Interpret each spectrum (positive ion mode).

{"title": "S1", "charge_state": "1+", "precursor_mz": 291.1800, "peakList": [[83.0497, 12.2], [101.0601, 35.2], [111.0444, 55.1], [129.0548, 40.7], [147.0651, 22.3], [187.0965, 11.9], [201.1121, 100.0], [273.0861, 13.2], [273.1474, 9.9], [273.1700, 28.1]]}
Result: Likely formula C14H26O6 ([M+H]+, ion C14H27O6+). Likely class: Fatty Acyls. Confidence 0.93. RT 359 s.
Annotated peaks: 83.0497 = C5H7O+ | 101.0601 = C5H9O2+ loss of C9H18O4 | 111.0444 = C6H7O2+ loss of C8H20O4 | 129.0548 = C6H9O3+ loss of C8H18O3 | 147.0651 = C6H11O4+ loss of C8H16O2 | 187.0965 = C9H15O4+ loss of C5H12O2 | 201.1121 = C10H17O4+ loss of C4H10O2 | 273.1700 = C14H25O5+ loss of H2O
Candidates for C14H26O6 [M+H]+, with the chance of each: AA-BD2 linear, O=C(CCCCC(=O)OCCCCO)OCCCCO, p=0.11 | bis(3-hydroxybutyl) hexanedioate, CC(O)CCOC(=O)CCCCC(=O)OCCC(C)O, p=0.06 | bis(3-hydroxy-2-methylpropyl) hexanedioate, CC(CO)COC(=O)CCCCC(=O)OCC(C)CO, p=0.03 | not listed, p=0.80

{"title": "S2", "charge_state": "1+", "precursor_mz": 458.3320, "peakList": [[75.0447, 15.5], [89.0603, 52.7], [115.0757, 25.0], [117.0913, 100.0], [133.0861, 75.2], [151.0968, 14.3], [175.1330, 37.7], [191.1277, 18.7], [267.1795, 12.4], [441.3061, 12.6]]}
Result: Likely formula C21H44O9 ([M+NH4]+, ion C21H48NO9+). Confidence 0.98. RT 360 s.
Annotated peaks: 75.0447 = C3H7O2+ | 89.0603 = C4H9O2+ | 115.0757 = C6H11O2+ | 117.0913 = C6H13O2+ | 133.0861 = C6H13O3+ | 151.0968 = C6H15O4+ | 175.1330 = C9H19O3+ | 191.1277 = C9H19O4+ | 441.3061 = C21H45O9+ loss of NH3
Candidates for C21H44O9 [M+NH4]+, with the chance of each: CC(CO)OCC(C)OCC(C)OCC(C)OCC(C)OCCOCCOCCO (in silico), p=0.04 | CC(CO)OCC(C)OCC(C)OCC(C)OCC(C)OCC(C)OCC(O)CO, p=0.03 | OCCCOCCCOCCCOCCCOCCCOCCCOCC(O)CO (in silico), p=0.03 | not listed, p=0.90

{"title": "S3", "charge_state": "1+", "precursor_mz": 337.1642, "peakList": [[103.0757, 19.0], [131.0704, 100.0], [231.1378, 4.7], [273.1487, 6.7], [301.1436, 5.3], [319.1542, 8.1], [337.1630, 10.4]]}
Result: Likely formula C18H24O6 ([M+H]+, ion C18H25O6+). Confidence 0.83. RT 360 s.
Annotated peaks: 103.0757 = C5H11O2+ | 131.0704 = C6H11O3+ | 231.1378 = C15H19O2+ loss of C3H6O4 | 273.1487 = C17H21O3+ loss of CH2O2 + H2O | 301.1436 = C18H21O4+ loss of 2 H2O | 319.1542 = C18H23O5+ loss of H2O | 337.1630 = C18H25O6+ precursor

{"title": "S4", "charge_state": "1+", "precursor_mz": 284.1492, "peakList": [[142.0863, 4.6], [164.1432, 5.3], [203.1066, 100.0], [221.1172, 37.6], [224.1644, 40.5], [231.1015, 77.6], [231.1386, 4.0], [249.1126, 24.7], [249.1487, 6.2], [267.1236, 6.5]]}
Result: Composition C14H22NO5+; not identified further. Confidence 1.00. RT 361 s.
Annotated peaks: 164.1432 = C11H18N+ loss of C3H4O5 | 203.1066 = C13H15O2+ loss of CH7NO3 | 221.1172 = C13H17O3+ loss of CH5NO2 | 231.1015 = C14H15O3+ loss of 2 H2O + NH3 | 249.1126 = C14H17O4+ loss of H2O + NH3 | 267.1236 = C14H19O5+ loss of NH3

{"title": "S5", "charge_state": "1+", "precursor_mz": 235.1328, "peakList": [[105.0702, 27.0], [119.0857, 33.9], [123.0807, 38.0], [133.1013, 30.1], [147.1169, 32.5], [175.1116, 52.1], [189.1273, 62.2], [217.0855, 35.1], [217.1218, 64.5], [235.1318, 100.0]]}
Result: Composition C14H19O3+; not identified further. Confidence 1.00. RT 361 s.
Annotated peaks: 105.0702 = C8H9+ loss of C6H10O3 | 119.0857 = C9H11+ loss of C5H8O3 | 123.0807 = C8H11O+ loss of C6H8O2 | 133.1013 = C10H13+ loss of C4H6O3 | 147.1169 = C11H15+ loss of C3H4O3 | 175.1116 = C12H15O+ loss of C2H4O2 | 189.1273 = C13H17O+ loss of CH2O2 | 217.1218 = C14H17O2+ loss of H2O | 235.1318 = C14H19O3+ precursor

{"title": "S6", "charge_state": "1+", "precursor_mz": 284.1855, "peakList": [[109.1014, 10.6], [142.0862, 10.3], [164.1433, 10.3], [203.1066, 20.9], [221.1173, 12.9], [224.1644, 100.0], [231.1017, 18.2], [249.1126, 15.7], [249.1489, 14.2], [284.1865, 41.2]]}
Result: Composition C15H26NO4+; not identified further. Confidence 1.00. RT 363 s.
Annotated peaks: 109.1014 = C8H13+ loss of C7H13NO4 | 142.0862 = C7H12NO2+ loss of C8H14O2 | 164.1433 = C11H18N+ loss of C4H8O4 | 203.1066 = C13H15O2+ loss of C2H11NO2 | 221.1173 = C13H17O3+ loss of C2H9NO | 224.1644 = C13H22NO2+ loss of C2H4O2 | 249.1489 = C15H21O3+ loss of H2O + NH3 | 284.1865 = C15H26NO4+ precursor

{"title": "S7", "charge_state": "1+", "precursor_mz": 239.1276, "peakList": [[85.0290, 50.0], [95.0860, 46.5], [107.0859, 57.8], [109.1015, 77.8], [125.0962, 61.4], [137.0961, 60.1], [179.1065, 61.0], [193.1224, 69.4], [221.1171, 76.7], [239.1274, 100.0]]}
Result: Likely formula C13H18O4 ([M+H]+, ion C13H19O4+). Confidence 0.91. RT 364 s.
Annotated peaks: 85.0290 = C4H5O2+ loss of C9H14O2 | 95.0860 = C7H11+ loss of C6H8O4 | 107.0859 = C8H11+ loss of C5H8O4 | 109.1015 = C8H13+ loss of C5H6O4 | 125.0962 = C8H13O+ loss of C5H6O3 | 137.0961 = C9H13O+ loss of C4H6O3 | 179.1065 = C11H15O2+ loss of C2H4O2 | 193.1224 = C12H17O2+ loss of CH2O2 | 221.1171 = C13H17O3+ loss of H2O | 239.1274 = C13H19O4+ precursor

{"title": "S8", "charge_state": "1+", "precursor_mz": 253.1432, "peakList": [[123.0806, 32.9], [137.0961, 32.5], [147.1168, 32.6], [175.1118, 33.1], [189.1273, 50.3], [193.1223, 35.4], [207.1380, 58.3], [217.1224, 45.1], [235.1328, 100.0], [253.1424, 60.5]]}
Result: Likely formula C14H20O4 ([M+H]+, ion C14H21O4+). Confidence 0.96. RT 365 s.
Annotated peaks: 123.0806 = C8H11O+ loss of C6H10O3 | 137.0961 = C9H13O+ loss of C5H8O3 | 147.1168 = C11H15+ loss of C3H6O4 | 175.1118 = C12H15O+ loss of C2H6O3 | 189.1273 = C13H17O+ loss of CH2O2 + H2O | 193.1223 = C12H17O2+ loss of C2H4O2 | 207.1380 = C13H19O2+ loss of CH2O2 | 217.1224 = C14H17O2+ loss of 2 H2O | 235.1328 = C14H19O3+ loss of H2O | 253.1424 = C14H21O4+ precursor

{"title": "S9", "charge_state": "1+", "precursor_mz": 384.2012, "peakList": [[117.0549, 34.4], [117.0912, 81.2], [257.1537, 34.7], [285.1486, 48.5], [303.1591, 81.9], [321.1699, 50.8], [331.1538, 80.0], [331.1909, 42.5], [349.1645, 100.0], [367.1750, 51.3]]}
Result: Likely formula C19H26O7 ([M+NH4]+, ion C19H30NO7+). Confidence 0.95. RT 366 s.
Annotated peaks: 117.0549 = C5H9O3+ | 117.0912 = C6H13O2+ | 257.1537 = C17H21O2+ loss of C2H9NO5 | 285.1486 = C18H21O3+ loss of CH9NO4 | 303.1591 = C18H23O4+ loss of CH7NO3 | 321.1699 = C18H25O5+ loss of CH5NO2 | 331.1538 = C19H23O5+ loss of 2 H2O + NH3 | 349.1645 = C19H25O6+ loss of H2O + NH3 | 367.1750 = C19H27O7+ loss of NH3

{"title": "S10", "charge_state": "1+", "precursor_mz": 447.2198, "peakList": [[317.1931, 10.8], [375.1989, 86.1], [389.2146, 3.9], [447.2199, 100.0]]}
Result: Likely formula C19H36O10 ([M+Na]+, ion C19H36NaO10+). Likely class: Carboxylic acids and derivatives. Confidence 0.94. RT 367 s.
Annotated peaks: 317.1931 = C14H30NaO6+ loss of C5H6O4 | 375.1989 = C16H32NaO8+ loss of C3H4O2 | 389.2146 = C17H34NaO8+ loss of C2H2O2 | 447.2199 = C19H36NaO10+ precursor
Candidates for C19H36O10 [M+Na]+, with the chance of each: C=COCCOCCOCCOCCOCCOCCOCCOCCC(=O)O, p=0.28 | not listed, p=0.72

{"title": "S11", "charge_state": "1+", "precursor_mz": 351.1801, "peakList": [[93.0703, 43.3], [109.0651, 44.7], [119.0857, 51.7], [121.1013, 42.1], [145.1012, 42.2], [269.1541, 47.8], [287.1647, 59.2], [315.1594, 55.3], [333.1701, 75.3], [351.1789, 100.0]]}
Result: Likely formula C19H26O6 ([M+H]+, ion C19H27O6+). Confidence 0.88. RT 367 s.
Annotated peaks: 93.0703 = C7H9+ | 109.0651 = C7H9O+ | 119.0857 = C9H11+ | 121.1013 = C9H13+ | 145.1012 = C11H13+ | 269.1541 = C18H21O2+ loss of CH6O4 | 287.1647 = C18H23O3+ loss of CH2O2 + H2O | 315.1594 = C19H23O4+ loss of 2 H2O | 333.1701 = C19H25O5+ loss of H2O | 351.1789 = C19H27O6+ precursor

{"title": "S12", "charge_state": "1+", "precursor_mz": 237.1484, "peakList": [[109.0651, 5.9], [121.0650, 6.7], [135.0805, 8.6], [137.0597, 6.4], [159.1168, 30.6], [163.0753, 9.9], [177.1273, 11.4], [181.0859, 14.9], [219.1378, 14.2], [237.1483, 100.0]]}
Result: Likely formula C14H20O3 ([M+H]+, ion C14H21O3+). Confidence 0.90. RT 368 s.
Annotated peaks: 109.0651 = C7H9O+ loss of C7H12O2 | 121.0650 = C8H9O+ loss of C6H12O2 | 135.0805 = C9H11O+ loss of C5H10O2 | 137.0597 = C8H9O2+ loss of C6H12O | 159.1168 = C12H15+ loss of C2H6O3 | 163.0753 = C10H11O2+ loss of C4H10O | 177.1273 = C12H17O+ loss of C2H4O2 | 181.0859 = C10H13O3+ loss of C4H8 | 219.1378 = C14H19O2+ loss of H2O | 237.1483 = C14H21O3+ precursor

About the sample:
Source given for the study: environmental samples
Instrument: Q Exactive
Sample: extract: solid phase extraction (PPL), methanol elution; material: seawater dissolved organic matter; setting: nearshore; depth (m): 11; method: C18 reverse phase, Q Exactive
Project: DOM samples from Aruba 2019
